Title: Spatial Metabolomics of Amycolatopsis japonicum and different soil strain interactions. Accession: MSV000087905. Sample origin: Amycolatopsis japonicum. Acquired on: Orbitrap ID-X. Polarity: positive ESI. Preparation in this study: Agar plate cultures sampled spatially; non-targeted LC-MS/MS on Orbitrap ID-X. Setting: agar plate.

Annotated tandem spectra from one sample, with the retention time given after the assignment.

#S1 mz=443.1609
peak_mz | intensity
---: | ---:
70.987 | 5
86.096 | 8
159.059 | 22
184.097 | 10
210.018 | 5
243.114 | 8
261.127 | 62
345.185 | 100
C16H32N2O8PS+; most likely C16H31N2O8PS as [M+H]+. No structure assigned. Likely class: Carboxylic acids and derivatives. It comes off at 5.0 min.
Peak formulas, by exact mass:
- m/z 86.096 C5H12N+
- m/z 159.059 C6H11N2OS+
- m/z 184.097 C9H14NO3+
- m/z 243.114 C12H20O3P+
- m/z 345.185 C16H29N2O4S+ (H3PO4 lost)
Ranked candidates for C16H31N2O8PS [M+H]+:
- CCCCC(=O)SCCNC(=O)CCNC(=O)C(O)C(C)(C)COP(=O)(O)O (in silico), p=0.13
- CC(C)CC(=O)SCCNC(=O)CCNC(=O)C(O)C(C)(C)COP(=O)(O)O (in silico), p=0.06
- something else, p=0.81

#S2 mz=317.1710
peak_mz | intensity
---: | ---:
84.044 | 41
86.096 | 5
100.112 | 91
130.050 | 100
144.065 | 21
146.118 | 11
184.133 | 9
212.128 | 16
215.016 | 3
C14H25N2O6+; most likely C14H24N2O6 as [M+H]+. No structure assigned. Likely class: Carboxylic acids and derivatives. It comes off at 4.4 min.
Peak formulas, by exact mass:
- m/z 84.044 C4H6NO+
- m/z 86.096 C5H12N+
- m/z 100.112 C6H14N+
- m/z 130.050 C5H8NO3+
- m/z 144.065 C6H10NO3+
- m/z 146.118 C7H16NO2+
- m/z 184.133 C10H18NO2+
- m/z 212.128 C11H18NO3+
Ranked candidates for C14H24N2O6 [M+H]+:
- CCCCCC(NC(=O)CCC(NC(C)=O)C(=O)O)C(=O)O (in silico), p=0.10
- something else, p=0.90

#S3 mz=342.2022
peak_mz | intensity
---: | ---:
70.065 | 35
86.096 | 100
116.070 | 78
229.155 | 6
C16H28N3O5+; most likely C16H27N3O5 as [M+H]+. No structure assigned. It comes off at 4.1 min.
Peak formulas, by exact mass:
- m/z 70.065 C4H8N+
- m/z 86.096 C5H12N+
- m/z 116.070 C5H10NO2+
- m/z 229.155 C11H21N2O3+

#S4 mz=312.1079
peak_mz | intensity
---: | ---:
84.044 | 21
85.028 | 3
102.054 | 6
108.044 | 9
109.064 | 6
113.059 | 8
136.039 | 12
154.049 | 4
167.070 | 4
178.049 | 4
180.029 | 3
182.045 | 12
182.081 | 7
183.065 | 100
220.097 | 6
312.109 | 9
C14H18NO7+; most likely C14H17NO7 as [M+H]+. No structure assigned. It comes off at 4.7 min.
Peak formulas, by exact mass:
- m/z 84.044 C4H6NO+
- m/z 102.054 C4H8NO2+
- m/z 108.044 C6H6NO+
- m/z 109.064 C7H9O+
- m/z 113.059 C6H9O2+
- m/z 136.039 C7H6NO2+
- m/z 154.049 C7H8NO3+
- m/z 167.070 C9H11O3+
- m/z 178.049 C9H8NO3+
- m/z 182.045 C8H8NO4+
- m/z 182.081 C9H12NO3+
- m/z 183.065 C9H11O4+
- m/z 220.097 C12H14NO3+ (C2H4O4 lost)
- m/z 312.109 C14H18NO7+ precursor

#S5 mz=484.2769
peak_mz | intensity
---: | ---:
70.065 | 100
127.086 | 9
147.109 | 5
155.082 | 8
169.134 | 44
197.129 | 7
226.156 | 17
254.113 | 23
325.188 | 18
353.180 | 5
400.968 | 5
C22H38N5O7+; most likely C22H37N5O7 as [M+H]+. No structure assigned. It comes off at 4.4 min.
Peak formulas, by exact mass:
- m/z 70.065 C4H8N+
- m/z 127.086 C6H11N2O+
- m/z 155.082 C7H11N2O2+
- m/z 169.134 C9H17N2O+
- m/z 197.129 C10H17N2O2+
- m/z 254.113 C11H16N3O4+
- m/z 325.188 C17H27NO5+•

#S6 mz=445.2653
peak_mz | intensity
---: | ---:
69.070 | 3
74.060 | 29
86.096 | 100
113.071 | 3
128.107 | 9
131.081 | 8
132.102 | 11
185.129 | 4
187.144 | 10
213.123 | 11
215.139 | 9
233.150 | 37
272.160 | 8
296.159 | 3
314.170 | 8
C20H37N4O7+; most likely C20H36N4O7 as [M+H]+. No structure assigned. Likely class: Carboxylic acids and derivatives. It comes off at 5.0 min.
Peak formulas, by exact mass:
- m/z 74.060 C3H8NO+
- m/z 86.096 C5H12N+
- m/z 128.107 C7H14NO+
- m/z 131.081 C5H11N2O2+
- m/z 132.102 C6H14NO2+
- m/z 185.129 C9H17N2O2+
- m/z 187.144 C9H19N2O2+
- m/z 213.123 C10H17N2O3+
- m/z 215.139 C10H19N2O3+
- m/z 233.150 C10H21N2O4+
- m/z 272.160 C12H22N3O4+
- m/z 314.170 C14H24N3O5+

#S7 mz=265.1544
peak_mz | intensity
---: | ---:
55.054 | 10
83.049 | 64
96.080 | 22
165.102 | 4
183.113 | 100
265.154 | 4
Best ion formula, uncertain: C14H21N2O3+. It comes off at 4.5 min.
Peak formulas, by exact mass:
- m/z 55.054 C4H7+
- m/z 83.049 C5H7O+
- m/z 96.080 C6H10N+
- m/z 183.113 C9H15N2O2+ (C5H6O lost)
- m/z 265.154 C14H21N2O3+ precursor
Ranked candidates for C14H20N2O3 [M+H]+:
- Bohemamine B, CC(C)=CC(=O)NC1=CC(=O)C2(C)CC(O)C(C)N12, p=0.15
- bohemamine C, CC(C)=CC(=O)NC1=CC(=O)C2(C)C(O)CC(C)N12, p=0.08
- something else, p=0.77

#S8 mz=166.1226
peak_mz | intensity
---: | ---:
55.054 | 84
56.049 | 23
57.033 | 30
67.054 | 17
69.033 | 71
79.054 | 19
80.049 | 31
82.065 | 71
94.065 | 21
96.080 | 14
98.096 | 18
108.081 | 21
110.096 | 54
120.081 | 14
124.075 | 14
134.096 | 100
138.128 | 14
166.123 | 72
Composition C10H16NO+; not identified further. It comes off at 4.4 min.
Peak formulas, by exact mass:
- m/z 55.054 C4H7+
- m/z 56.049 C3H6N+
- m/z 57.033 C3H5O+
- m/z 67.054 C5H7+ (C5H9NO lost)
- m/z 69.033 C4H5O+ (C6H11N lost)
- m/z 79.054 C6H7+ (C4H9NO lost)
- m/z 80.049 C5H6N+ (C5H10O lost)
- m/z 82.065 C5H8N+ (C5H8O lost)
- m/z 94.065 C6H8N+ (C4H8O lost)
- m/z 96.080 C6H10N+ (C4H6O lost)
- m/z 98.096 C6H12N+ (C4H4O lost)
- m/z 108.081 C7H10N+ (C3H6O lost)
- m/z 110.096 C7H12N+ (C3H4O lost)
- m/z 120.081 C8H10N+ (C2H6O lost)
- m/z 124.075 C7H10NO+ (C3H6 lost)
- m/z 134.096 C9H12N+ (CH4O lost)
- m/z 138.128 C9H16N+ (CO lost)
- m/z 166.123 C10H16NO+ precursor

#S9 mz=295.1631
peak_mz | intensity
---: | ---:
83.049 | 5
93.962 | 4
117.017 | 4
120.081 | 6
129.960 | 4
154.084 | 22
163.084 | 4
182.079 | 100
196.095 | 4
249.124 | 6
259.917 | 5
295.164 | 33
C13H24N2NaO4+; most likely C13H24N2O4 as [M+Na]+. No structure assigned. It comes off at 4.7 min.
Peak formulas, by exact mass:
- m/z 83.049 C5H7O+
- m/z 120.081 C8H10N+
- m/z 154.084 C6H13NNaO2+
- m/z 163.084 C7H12N2NaO+
- m/z 182.079 C7H13NNaO3+
- m/z 295.164 C13H24N2NaO4+ precursor

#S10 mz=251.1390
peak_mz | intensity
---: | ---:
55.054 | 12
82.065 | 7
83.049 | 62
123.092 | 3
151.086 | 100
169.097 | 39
C13H19N2O3+; most likely C13H18N2O3 as [M+H]+. No structure assigned. Likely class: Pyrrolizines. It comes off at 4.7 min.
Peak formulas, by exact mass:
- m/z 55.054 C4H7+
- m/z 82.065 C5H8N+
- m/z 83.049 C5H7O+
- m/z 151.086 C8H11N2O+
- m/z 169.097 C8H13N2O2+ (C5H6O lost)
Ranked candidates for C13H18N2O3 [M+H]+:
- Bohemamine D, CC(C)=CC(=O)NC1=CC(=O)C2(O)CCC(C)N12, p=0.22
- CC=C(C)C(=O)NC1=CC(=O)C2(O)CCC(C)N12 (in silico), p=0.18
- something else, p=0.60

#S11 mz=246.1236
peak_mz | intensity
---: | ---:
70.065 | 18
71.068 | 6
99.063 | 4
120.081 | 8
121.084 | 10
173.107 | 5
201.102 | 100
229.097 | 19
C13H16N3O2+; most likely C13H15N3O2 as [M+H]+. No structure assigned. It comes off at 4.9 min.
Peak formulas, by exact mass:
- m/z 70.065 C4H8N+
- m/z 120.081 C8H10N+
- m/z 173.107 C11H13N2+ (C2H3NO2 lost)
- m/z 201.102 C12H13N2O+ (CH3NO lost)
- m/z 229.097 C13H13N2O2+ (NH3 lost)

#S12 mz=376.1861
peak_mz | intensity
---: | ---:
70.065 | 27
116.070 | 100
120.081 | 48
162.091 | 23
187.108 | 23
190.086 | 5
C19H26N3O5+; most likely C19H25N3O5 as [M+H]+. No structure assigned. It comes off at 4.5 min.
Peak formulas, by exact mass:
- m/z 70.065 C4H8N+
- m/z 116.070 C5H10NO2+
- m/z 120.081 C8H10N+
- m/z 162.091 C10H12NO+
- m/z 187.108 C8H15N2O3+
- m/z 190.086 C11H12NO2+
Ranked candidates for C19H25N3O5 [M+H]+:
- CC(=O)NC(Cc1ccccc1)C(=O)NC(C)C(=O)N1CCCC1C(=O)O (in silico), p=0.14
- something else, p=0.86

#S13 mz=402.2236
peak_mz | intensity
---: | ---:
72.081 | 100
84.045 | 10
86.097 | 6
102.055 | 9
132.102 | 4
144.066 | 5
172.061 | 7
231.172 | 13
C18H32N3O7+; most likely C18H31N3O7 as [M+H]+. No structure assigned. It comes off at 4.4 min.
Peak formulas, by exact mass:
- m/z 72.081 C4H10N+
- m/z 84.045 C4H6NO+
- m/z 86.097 C5H12N+
- m/z 102.055 C4H8NO2+
- m/z 231.172 C14H21N3+•

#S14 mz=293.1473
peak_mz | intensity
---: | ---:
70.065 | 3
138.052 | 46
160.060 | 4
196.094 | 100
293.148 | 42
C13H22N2NaO4+; most likely C13H22N2O4 as [M+Na]+. No structure assigned. Likely class: Carboxylic acids and derivatives. It comes off at 4.4 min.
Peak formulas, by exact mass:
- m/z 138.052 C5H9NNaO2+
- m/z 196.094 C8H15NNaO3+ (C5H7NO lost)
- m/z 293.148 C13H22N2NaO4+ precursor
Ranked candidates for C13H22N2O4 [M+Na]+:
- CCC(C)C(NC(C)=O)C(=O)N1CCCC1C(=O)O (in silico), p=0.06
- CC(=O)NC(CC(C)C)C(=O)N1CCCC1C(=O)O, p=0.04
- something else, p=0.90

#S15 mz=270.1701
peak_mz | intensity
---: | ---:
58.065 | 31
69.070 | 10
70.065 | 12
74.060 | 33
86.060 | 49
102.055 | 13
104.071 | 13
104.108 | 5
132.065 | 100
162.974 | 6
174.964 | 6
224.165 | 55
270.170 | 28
C14H24NO4+; most likely C14H23NO4 as [M+H]+. No structure assigned. Likely class: Carboxylic acids and derivatives. It comes off at 4.1 min.
Peak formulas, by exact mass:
- m/z 58.065 C3H8N+
- m/z 69.070 C5H9+
- m/z 70.065 C4H8N+
- m/z 74.060 C3H8NO+
- m/z 86.060 C4H8NO+
- m/z 102.055 C4H8NO2+
- m/z 104.071 C4H10NO2+
- m/z 132.065 C5H10NO3+
- m/z 224.165 C13H22NO2+ (CH2O2 lost)
- m/z 270.170 C14H24NO4+ precursor

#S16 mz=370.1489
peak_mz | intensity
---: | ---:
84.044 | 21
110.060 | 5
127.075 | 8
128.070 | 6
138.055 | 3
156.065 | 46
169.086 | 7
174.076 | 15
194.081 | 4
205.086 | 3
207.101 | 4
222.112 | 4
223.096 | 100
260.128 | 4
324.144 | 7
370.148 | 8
C17H24NO8+; most likely C17H23NO8 as [M+H]+. No structure assigned. Likely class: Carboxylic acids and derivatives. It comes off at 4.6 min.
Peak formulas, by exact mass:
- m/z 84.044 C4H6NO+
- m/z 110.060 C6H8NO+
- m/z 127.075 C7H11O2+
- m/z 128.070 C6H10NO2+
- m/z 156.065 C7H10NO3+
- m/z 169.086 C9H13O3+
- m/z 174.076 C7H12NO4+
- m/z 207.101 C12H15O3+
- m/z 222.112 C12H16NO3+
- m/z 223.096 C12H15O4+
- m/z 324.144 C16H22NO6+ (CH2O2 lost)
- m/z 370.148 C17H24NO8+ precursor

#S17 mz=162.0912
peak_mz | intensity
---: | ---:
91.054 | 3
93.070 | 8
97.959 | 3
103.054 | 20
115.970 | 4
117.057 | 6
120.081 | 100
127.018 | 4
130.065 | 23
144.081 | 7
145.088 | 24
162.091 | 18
Composition C10H12NO+; not identified further. It comes off at 4.3 min.
Peak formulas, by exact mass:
- m/z 93.070 C7H9+ (C3H3NO lost)
- m/z 103.054 C8H7+ (C2H5NO lost)
- m/z 120.081 C8H10N+ (C2H2O lost)
- m/z 130.065 C9H8N+ (CH4O lost)
- m/z 144.081 C10H10N+ (H2O lost)
- m/z 145.088 C10H11N+•
- m/z 162.091 C10H12NO+ precursor

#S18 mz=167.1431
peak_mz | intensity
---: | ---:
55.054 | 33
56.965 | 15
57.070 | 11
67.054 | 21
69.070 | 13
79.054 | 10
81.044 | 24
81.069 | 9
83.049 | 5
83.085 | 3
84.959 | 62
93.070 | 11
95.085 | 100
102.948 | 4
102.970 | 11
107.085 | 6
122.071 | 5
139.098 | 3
Composition C11H19O+; not identified further. It comes off at 4.9 min.
Peak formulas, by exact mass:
- m/z 55.054 C4H7+
- m/z 57.070 C4H9+
- m/z 67.054 C5H7+
- m/z 69.070 C5H9+ (C6H10O lost)
- m/z 79.054 C6H7+ (C5H12O lost)
- m/z 81.069 C6H9+ (C5H10O lost)
- m/z 93.070 C7H9+ (C4H10O lost)
- m/z 95.085 C7H11+ (C4H8O lost)
- m/z 107.085 C8H11+ (C3H8O lost)
Ranked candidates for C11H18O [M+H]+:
- undec-1-yn-5-one, C#CCCC(=O)CCCCCC, p=0.30
- something else, p=0.70

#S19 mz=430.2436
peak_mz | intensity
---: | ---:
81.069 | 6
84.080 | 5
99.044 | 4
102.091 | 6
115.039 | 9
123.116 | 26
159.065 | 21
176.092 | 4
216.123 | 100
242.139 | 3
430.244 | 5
Composition C21H36NO8+; not identified further. Likely class: Carboxylic acids and derivatives. It comes off at 4.5 min.
Peak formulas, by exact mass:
- m/z 81.069 C6H9+
- m/z 84.080 C5H10N+
- m/z 99.044 C5H7O2+
- m/z 102.091 C5H12NO+
- m/z 115.039 C5H7O3+
- m/z 123.116 C9H15+
- m/z 159.065 C7H11O4+
- m/z 216.123 C10H18NO4+
- m/z 430.244 C21H36NO8+ precursor

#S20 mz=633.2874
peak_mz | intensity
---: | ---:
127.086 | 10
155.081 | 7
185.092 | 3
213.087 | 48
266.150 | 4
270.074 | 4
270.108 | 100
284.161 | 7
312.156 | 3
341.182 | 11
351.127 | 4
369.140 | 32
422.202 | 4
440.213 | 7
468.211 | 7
C29H41N6O10+; most likely C29H40N6O10 as [M+H]+. No structure assigned. It comes off at 4.7 min.
Peak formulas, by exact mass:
- m/z 127.086 C6H11N2O+
- m/z 155.081 C7H11N2O2+
- m/z 213.087 C9H13N2O4+
- m/z 266.150 C13H20N3O3+
- m/z 270.108 C11H16N3O5+
- m/z 341.182 C15H25N4O5+
- m/z 369.140 C15H21N4O7+
- m/z 440.213 C19H30N5O7+
Ranked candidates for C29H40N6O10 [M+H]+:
- CC(=O)NCC(=O)NCC(=O)N1CCCC1C(=O)NC(CC(=O)O)C(=O)NC(C(=O)NC(Cc1ccccc1)C(=O)O)C(C)C (in silico), p=0.10
- something else, p=0.90

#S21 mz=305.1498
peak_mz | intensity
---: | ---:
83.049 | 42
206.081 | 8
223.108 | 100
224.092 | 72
Best ion formula, uncertain: C16H21N2O4+. It comes off at 4.3 min.
Peak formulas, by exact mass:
- m/z 83.049 C5H7O+
- m/z 206.081 C11H12NO3+ (C5H9NO lost)
- m/z 223.108 C11H15N2O3+ (C5H6O lost)
- m/z 224.092 C11H14NO4+ (C5H7N lost)

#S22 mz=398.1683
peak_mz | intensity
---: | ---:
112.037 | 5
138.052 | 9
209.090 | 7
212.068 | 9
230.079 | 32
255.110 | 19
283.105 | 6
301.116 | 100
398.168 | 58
C19H25N3NaO5+; most likely C19H25N3O5 as [M+Na]+. No structure assigned. It comes off at 4.5 min.
Peak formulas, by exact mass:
- m/z 112.037 C3H7NNaO2+
- m/z 138.052 C5H9NNaO2+
- m/z 209.090 C8H14N2NaO3+
- m/z 212.068 C11H11NNaO2+
- m/z 230.079 C11H13NNaO3+
- m/z 255.110 C13H16N2NaO2+
- m/z 283.105 C14H16N2NaO3+
- m/z 301.116 C14H18N2NaO4+ (C5H7NO lost)
- m/z 398.168 C19H25N3NaO5+ precursor
Ranked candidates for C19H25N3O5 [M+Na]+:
- CC(=O)NC(Cc1ccccc1)C(=O)NC(C)C(=O)N1CCCC1C(=O)O (in silico), p=0.18
- something else, p=0.82

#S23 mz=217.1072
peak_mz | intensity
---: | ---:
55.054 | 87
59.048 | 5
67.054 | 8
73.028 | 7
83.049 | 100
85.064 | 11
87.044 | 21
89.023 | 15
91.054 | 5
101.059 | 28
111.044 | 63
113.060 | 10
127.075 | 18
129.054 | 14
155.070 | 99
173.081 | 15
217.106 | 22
C10H17O5+; most likely C10H16O5 as [M+H]+. No structure assigned. It comes off at 4.5 min.
Peak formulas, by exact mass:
- m/z 55.054 C4H7+
- m/z 59.048 C3H7O+
- m/z 67.054 C5H7+
- m/z 73.028 C3H5O2+
- m/z 83.049 C5H7O+
- m/z 85.064 C5H9O+
- m/z 87.044 C4H7O2+
- m/z 89.023 C3H5O3+
- m/z 91.054 C7H7+
- m/z 101.059 C5H9O2+
- m/z 111.044 C6H7O2+
- m/z 113.060 C6H9O2+
- m/z 127.075 C7H11O2+ (C3H6O3 lost)
- m/z 129.054 C6H9O3+ (C4H8O2 lost)
- m/z 155.070 C8H11O3+ (C2H6O2 lost)
- m/z 173.081 C8H13O4+ (C2H4O lost)
- m/z 217.106 C10H17O5+ precursor
Ranked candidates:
- Lactone G (AA-DEG), O=C1CCCCC(=O)OCCOCCO1 as [M+H]+, p=0.30
- bis(2-hydroxyethyl) hexanedioate, O=C(CCCCC(=O)OCCO)OCCO as [M+H-H2O]+, p=0.14
- something else, p=0.56

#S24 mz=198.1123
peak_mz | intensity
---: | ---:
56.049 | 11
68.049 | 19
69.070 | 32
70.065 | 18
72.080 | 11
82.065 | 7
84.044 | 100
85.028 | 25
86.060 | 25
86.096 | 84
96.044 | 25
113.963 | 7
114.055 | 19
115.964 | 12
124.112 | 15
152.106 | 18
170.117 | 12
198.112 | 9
Composition C10H16NO3+; not identified further. Likely class: Carboxylic acids and derivatives. It comes off at 4.1 min.
Peak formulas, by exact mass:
- m/z 56.049 C3H6N+
- m/z 68.049 C4H6N+
- m/z 69.070 C5H9+
- m/z 70.065 C4H8N+
- m/z 72.080 C4H10N+
- m/z 82.065 C5H8N+
- m/z 84.044 C4H6NO+
- m/z 85.028 C4H5O2+
- m/z 86.060 C4H8NO+
- m/z 86.096 C5H12N+
- m/z 96.044 C5H6NO+
- m/z 114.055 C5H8NO2+ (C5H8O lost)
- m/z 124.112 C8H14N+ (C2H2O3 lost)
- m/z 152.106 C9H14NO+ (CH2O2 lost)
- m/z 170.117 C9H16NO2+ (CO lost)
- m/z 198.112 C10H16NO3+ precursor

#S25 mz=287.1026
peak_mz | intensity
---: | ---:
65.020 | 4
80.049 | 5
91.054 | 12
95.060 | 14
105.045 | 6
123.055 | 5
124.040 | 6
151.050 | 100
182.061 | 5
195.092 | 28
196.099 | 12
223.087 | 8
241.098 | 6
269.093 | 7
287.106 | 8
C15H15N2O4+; most likely C15H14N2O4 as [M+H]+. No structure assigned. It comes off at 4.5 min.
Peak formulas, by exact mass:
- m/z 80.049 C5H6N+
- m/z 91.054 C7H7+
- m/z 95.060 C5H7N2+
- m/z 105.045 C6H5N2+
- m/z 123.055 C6H7N2O+
- m/z 124.040 C6H6NO2+
- m/z 151.050 C7H7N2O2+
- m/z 182.061 C12H8NO+
- m/z 195.092 C13H11N2+ (C2H4O4 lost)
- m/z 196.099 C13H12N2+•
- m/z 223.087 C14H11N2O+ (CH2O2 + H2O lost)
- m/z 241.098 C14H13N2O2+ (CH2O2 lost)

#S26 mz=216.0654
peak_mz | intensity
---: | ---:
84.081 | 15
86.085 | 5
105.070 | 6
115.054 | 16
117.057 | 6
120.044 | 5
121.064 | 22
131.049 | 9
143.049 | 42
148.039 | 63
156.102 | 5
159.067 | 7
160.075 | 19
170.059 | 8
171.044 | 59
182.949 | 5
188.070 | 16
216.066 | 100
C12H10NO3+; most likely C12H9NO3 as [M+H]+. No structure assigned. It comes off at 4.9 min.
Peak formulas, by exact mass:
- m/z 115.054 C9H7+
- m/z 120.044 C7H6NO+ (C5H4O2 lost)
- m/z 131.049 C9H7O+ (C3H3NO2 lost)
- m/z 143.049 C10H7O+ (C2H3NO2 lost)
- m/z 148.039 C8H6NO2+ (C4H4O lost)
- m/z 159.067 C10H9NO+•
- m/z 160.075 C10H10NO+ (C2O2 lost)
- m/z 170.059 C11H8NO+ (CH2O2 lost)
- m/z 171.044 C11H7O2+ (CH3NO lost)
- m/z 188.070 C11H10NO2+ (CO lost)
- m/z 216.066 C12H10NO3+ precursor

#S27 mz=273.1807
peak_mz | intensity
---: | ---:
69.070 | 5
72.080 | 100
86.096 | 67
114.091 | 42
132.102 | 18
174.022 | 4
C13H25N2O4+; most likely C13H24N2O4 as [M+H]+. No structure assigned. Likely class: Carboxylic acids and derivatives. It comes off at 4.5 min.
Peak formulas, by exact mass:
- m/z 69.070 C5H9+
- m/z 72.080 C4H10N+
- m/z 86.096 C5H12N+
- m/z 114.091 C6H12NO+
- m/z 132.102 C6H14NO2+

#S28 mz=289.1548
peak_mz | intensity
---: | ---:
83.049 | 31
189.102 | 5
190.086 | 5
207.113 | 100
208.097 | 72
C16H21N2O3+; most likely C16H20N2O3 as [M+H]+. No structure assigned. It comes off at 4.9 min.
Peak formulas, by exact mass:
- m/z 83.049 C5H7O+
- m/z 189.102 C11H13N2O+
- m/z 190.086 C11H12NO2+ (C5H9NO lost)
- m/z 207.113 C11H15N2O2+ (C5H6O lost)
- m/z 208.097 C11H14NO3+ (C5H7N lost)
